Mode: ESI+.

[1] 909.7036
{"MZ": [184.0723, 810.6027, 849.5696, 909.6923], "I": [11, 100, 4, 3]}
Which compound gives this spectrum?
[M+NH4]+ of PC 44:5, C52H94NO8P. (p = 0.96). RT = 6.9 min.
Annotated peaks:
810.6027 C46H85NO8P+ loss of C6H13N
184.0723 C9H12O4+•

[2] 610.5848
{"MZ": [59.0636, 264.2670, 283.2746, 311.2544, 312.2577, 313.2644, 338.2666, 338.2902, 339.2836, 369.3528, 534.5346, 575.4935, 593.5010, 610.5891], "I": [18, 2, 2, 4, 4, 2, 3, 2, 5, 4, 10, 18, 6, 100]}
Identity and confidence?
Unknown. RT = 7.1 min

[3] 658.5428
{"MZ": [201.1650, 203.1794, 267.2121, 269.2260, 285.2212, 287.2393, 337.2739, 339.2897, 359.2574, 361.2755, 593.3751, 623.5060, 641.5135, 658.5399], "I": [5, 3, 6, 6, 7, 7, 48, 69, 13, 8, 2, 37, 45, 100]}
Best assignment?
diacylglycerol; DG 38:6; C41H68O5; [M+NH4]+. RT = 7.2 min.
Annotated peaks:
658.5399 C41H72NO5+ precursor
641.5135 C41H69O5+ loss of NH3
623.5060 C41H67O4+ loss of H2O + NH3
361.2755 C23H37O3+
359.2574 C23H35O3+
339.2897 C21H39O3+
337.2739 C21H37O3+
285.2212 C20H29O+
269.2260 C20H29+
267.2121 C20H27+
201.1650 C15H21+

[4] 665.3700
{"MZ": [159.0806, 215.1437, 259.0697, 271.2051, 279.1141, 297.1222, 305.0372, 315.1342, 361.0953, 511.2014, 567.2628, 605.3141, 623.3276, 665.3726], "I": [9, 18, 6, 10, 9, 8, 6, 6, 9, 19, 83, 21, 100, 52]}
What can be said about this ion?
Formula C38H45FN8O2 ([M+H]+), rings plus double bonds: 20. No structure assigned. RT = 7.2 min.
Annotated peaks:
665.3726 C38H46FN8O2+ precursor
623.3276 C35H40FN8O2+ loss of C3H6
605.3141 C35H38FN8O+ loss of C3H8O
567.2628 C31H32FN8O2+ loss of C7H14
511.2014 C27H24FN8O2+ loss of C11H22
315.1342 C18H15N6+
279.1141 C17H15N2O2+
259.0697 C9H7N8O2+
159.0806 C11H11O+

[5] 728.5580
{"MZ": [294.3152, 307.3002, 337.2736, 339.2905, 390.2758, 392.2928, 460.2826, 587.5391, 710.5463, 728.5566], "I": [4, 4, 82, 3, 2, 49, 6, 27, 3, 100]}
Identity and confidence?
Ion formula C41H79NO7P+; adduct and structure open. Class: Glycerophospholipids. (p = 0.99). RT = 7.3 min.
Annotated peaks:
728.5566 C41H79NO7P+ precursor
710.5463 C41H77NO6P+ loss of H2O
587.5391 C39H71O3+ loss of C2H8NO4P
460.2826 C23H43NO6P+
337.2736 C21H37O3+
307.3002 C21H39O+
294.3152 C20H40N+

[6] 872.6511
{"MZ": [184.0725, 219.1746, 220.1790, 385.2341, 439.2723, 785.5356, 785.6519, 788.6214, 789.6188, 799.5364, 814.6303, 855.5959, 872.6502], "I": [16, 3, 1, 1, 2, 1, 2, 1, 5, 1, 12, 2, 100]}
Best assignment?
Lipid: PC O-44:8 (C52H90NO7P, [M+H]+). RT = 7.3 min.
Annotated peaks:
872.6502 C52H91NO7P+ precursor
789.6188 C48H86O6P+ loss of C4H5NO
219.1746 C15H23O+
184.0725 C5H15NO4P+

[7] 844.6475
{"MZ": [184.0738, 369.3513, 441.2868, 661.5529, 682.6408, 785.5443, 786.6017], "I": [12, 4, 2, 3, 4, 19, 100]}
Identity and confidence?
No confident match or formula. RT = 7.4 min

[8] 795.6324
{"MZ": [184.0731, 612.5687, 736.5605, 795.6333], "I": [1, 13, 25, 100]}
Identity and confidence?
C44H89N2NaO6P+; most likely C44H89N2O6P as [M+Na]+. No structure assigned. Class: Sphingolipids. (p = 0.95). RT = 7.5 min.
Annotated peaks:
795.6333 C44H89N2NaO6P+ precursor
736.5605 C41H80NNaO6P+ loss of C3H9N

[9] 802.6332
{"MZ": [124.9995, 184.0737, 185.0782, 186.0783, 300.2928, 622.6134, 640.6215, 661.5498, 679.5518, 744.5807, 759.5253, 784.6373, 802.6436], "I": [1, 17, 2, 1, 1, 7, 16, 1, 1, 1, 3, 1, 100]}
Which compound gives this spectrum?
Level 3: PC 37:1 | C45H88NO8P | [M+H]+. Only the total of carbons and double bonds is known. RT = 7.6 min.
Annotated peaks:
640.6215 C40H82NO4+ loss of C5H7O4P
622.6134 C40H80NO3+ loss of C5H9O5P
184.0737 C5H15NO4P+
124.9995 C2H6O4P+

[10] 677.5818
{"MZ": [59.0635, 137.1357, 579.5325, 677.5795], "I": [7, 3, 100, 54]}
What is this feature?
Ion formula C41H77N2O5+; adduct and structure open. This ion alone may not settle the call. (p = 0.92). RT = 7.6 min.
Annotated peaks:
677.5795 C41H77N2O5+ precursor
579.5325 C37H71O4+ loss of C4H6N2O

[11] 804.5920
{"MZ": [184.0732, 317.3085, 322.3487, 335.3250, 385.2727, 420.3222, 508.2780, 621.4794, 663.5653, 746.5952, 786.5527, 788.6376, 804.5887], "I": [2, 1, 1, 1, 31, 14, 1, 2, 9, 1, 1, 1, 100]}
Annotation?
Ion formula C47H83NO7P+; adduct and structure open. Class: Glycerophospholipids. (p = 0.95). RT = 7.7 min.
Annotated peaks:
804.5887 C47H83NO7P+ precursor
420.3222 C22H47NO4P+
322.3487 C22H44N+
184.0732 C5H15NO4P+

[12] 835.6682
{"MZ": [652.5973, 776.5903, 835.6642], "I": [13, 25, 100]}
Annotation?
[M+Na]+ of SM 42:2;O2, C47H93N2O6P. (p = 0.95). RT = 7.7 min.
Annotated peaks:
835.6642 C47H93N2NaO6P+ precursor
776.5903 C44H84NNaO6P+ loss of C3H9N

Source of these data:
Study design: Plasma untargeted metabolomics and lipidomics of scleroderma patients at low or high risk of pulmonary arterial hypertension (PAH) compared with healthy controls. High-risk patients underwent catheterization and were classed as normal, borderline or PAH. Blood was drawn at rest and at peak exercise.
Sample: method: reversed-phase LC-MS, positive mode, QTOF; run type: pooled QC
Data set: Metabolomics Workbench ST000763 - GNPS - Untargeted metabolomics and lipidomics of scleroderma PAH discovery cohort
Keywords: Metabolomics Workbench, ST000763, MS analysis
